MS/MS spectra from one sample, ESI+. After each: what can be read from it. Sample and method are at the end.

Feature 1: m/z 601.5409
strong (>30%): 81.071 [C6H9+] 83.086 [C6H11+] 95.086 [C7H11+] 97.102 [C7H13+] 109.102 [C8H13+] 123.117 [C9H15+] 529.499 [C36H65O2+] 547.509 [C36H67O3+]
medium (5-30%): 111.117 [C8H15+] 121.102 [C9H13+]
ID: Ion C36H73O6+, likely [M+H]+ of C36H72O6; structure open. Confidence 0.99. RT = 10.6 min

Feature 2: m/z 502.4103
strong (>30%): 109.102 [C8H13+] 229.144 [C12H21O4+] 313.274 [C19H37O3+] 467.374 [C28H51O5+]
medium (5-30%): 81.071 [C6H9+] 83.086 [C6H11+] 85.102 [C6H13+] 95.086 [C7H11+] 155.107 [C9H15O2+] 173.117 [C9H17O3+]
ID: Ion formula probably C28H56NO6+. RT = 10.9 min

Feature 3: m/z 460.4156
strong (>30%): 81.071 [C6H9+] 93.071 [C7H9+] 95.086 [C7H11+] 107.086 [C8H11+] 109.102 [C8H13+] 119.086 [C9H11+] 121.102 [C9H13+] 123.117 [C9H15+] 135.117 [C10H15+] 149.133 [C11H17+]
ID: Ion C30H54NO2+, likely [M+NH4]+ of C30H50O2; structure open. Likely class: Prenol lipids. Confidence 0.95. RT = 11.2 min.
Possible structures for C30H50O2 [M+NH4]+ (probability): diepoxysqualene, CC(=CCCC=C(C)CCC=C(C)CCC1OC1(C)C)CCC=C(C)CCC1OC1(C)C 0.20; CC(=CCCC=C(C)CCC1OC1(C)C)CCC=C(C)CCC=C(C)CCC1OC1(C)C 0.03; not listed 0.77

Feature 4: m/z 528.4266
strong (>30%): 109.102 [C8H13+] 229.144 [C12H21O4+] 339.290 [C21H39O3+] 493.389 [C30H53O5+]
medium (5-30%): 81.071 [C6H9+] 83.086 [C6H11+] 95.086 [C7H11+] 135.117 [C10H15+] 155.107 [C9H15O2+] 173.118 [C9H17O3+]
ID: Composition C30H58NO6+; not identified further. Likely class: Glycerolipids. Confidence 1.00. RT = 10.9 min

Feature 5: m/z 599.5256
strong (>30%): 81.071 [C6H9+] 95.086 [C7H11+] 109.102 [C8H13+] 121.102 [C9H13+] 123.117 [C9H15+] 135.117 [C10H15+] 279.232 [C18H31O2+] 527.483 [C36H63O2+]
medium (5-30%): 97.102 [C7H13+] 545.494 [C36H65O3+]
ID: Ion C36H71O6+, likely [M+H]+ of C36H70O6; structure open. Confidence 0.96. RT = 10.5 min

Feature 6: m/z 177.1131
strong (>30%): 136.087 [C7H10N3+] 177.114 [C9H13N4+ (precursor)]
medium (5-30%): 95.061 [C5H7N2+] 109.077 [C6H9N2+] 122.072 [C6H8N3+] 134.071 [C7H8N3+] 135.077 137.095 [C7H11N3+•] 150.103 [C8H12N3+] 160.087 [C9H10N3+]
ID: Composition C9H13N4+; not identified further. Confidence 1.00. RT = 13.5 min

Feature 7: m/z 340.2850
strong (>30%): 340.285 [C20H38NO3+ (precursor)]
medium (5-30%): 81.071 [C6H9+] 83.086 [C6H11+] 95.086 [C7H11+] 97.102 [C7H13+] 109.102 [C8H13+] 142.159 [C9H20N+] 263.237 [C18H31O+] 280.264 [C18H34NO+] 298.274 [C18H36NO2+]
ID: Composition C20H38NO3+; not identified further. Confidence 1.00. RT = 10.1 min

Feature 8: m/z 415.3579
strong (>30%): 81.071 [C6H9+] 95.086 [C7H11+] 107.086 [C8H11+] 369.352 [C27H45+] 415.358 [C28H47O2+ (precursor)]
medium (5-30%): 93.071 [C7H9+] 109.102 [C8H13+] 133.101 [C10H13+] 135.117 [C10H15+] 397.347 [C28H45O+]
ID: Composition C28H47O2+; not identified further. Confidence 1.00. RT = 11.2 min

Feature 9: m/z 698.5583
strong (>30%): 262.253 [C18H32N+]
medium (5-30%): 81.071 [C6H9+] 95.086 [C7H11+] 109.102 [C8H13+] 280.263 500.484 [C34H62NO+] 509.419 518.496 [C34H64NO2+] 521.421 [C32H57O5+] 680.543
ID: Ion C40H76NO8+, likely [M+H]+ of C40H75NO8; structure open. Likely class: Sphingolipids. Confidence 0.96. RT = 11.5 min

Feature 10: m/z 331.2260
strong (>30%): 271.206 [C19H27O+] 331.226 [C21H31O3+ (precursor)]
medium (5-30%): 109.102 [C8H13+] 123.117 [C9H15+] 147.080 [C10H11O+] 149.096 [C10H13O+] 189.128 [C13H17O+] 197.133 [C15H17+] 215.143 [C15H19O+] 253.195 [C19H25+]
ID: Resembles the [M+H-H2O]+ spectrum of 7-hydroxy-1,4a-dimethyl-9-oxo-7-propan-2-yl-2,3,4,4b,5,6,10,10a-octahydrophenanthrene-1-carboxylic acid (CC(C)C1(O)C=C2C(=O)CC3C(C)(C(=O)O)CCCC3(C)C2CC1, m/z 317.2111); the precursor differs by +CH2. That gives C21H31O3+. Probably one more CH2 (methylated form or homolog); the site is not known. The formula is firmer than the structure. RT = 10.2 min

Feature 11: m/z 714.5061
strong (>30%): 81.071 [C6H9+] 83.086 [C6H11+] 95.086 [C7H11+] 109.102 [C8H13+] 125.096 [C8H13O+] 213.112 [C11H17O4+] 227.128 [C12H19O4+] 573.488 [C37H65O4+]
medium (5-30%): 383.243 507.370
ID: PE 34:3, C39H72NO8P, [M+H]+; phosphatidylethanolamine by its class-specific fragments. RT = 10.4 min

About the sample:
Species: Mus musculus
MS platform: Q Exactive
Extract: methanol-water (4:1)
Material: feces
Health: healthy
Method: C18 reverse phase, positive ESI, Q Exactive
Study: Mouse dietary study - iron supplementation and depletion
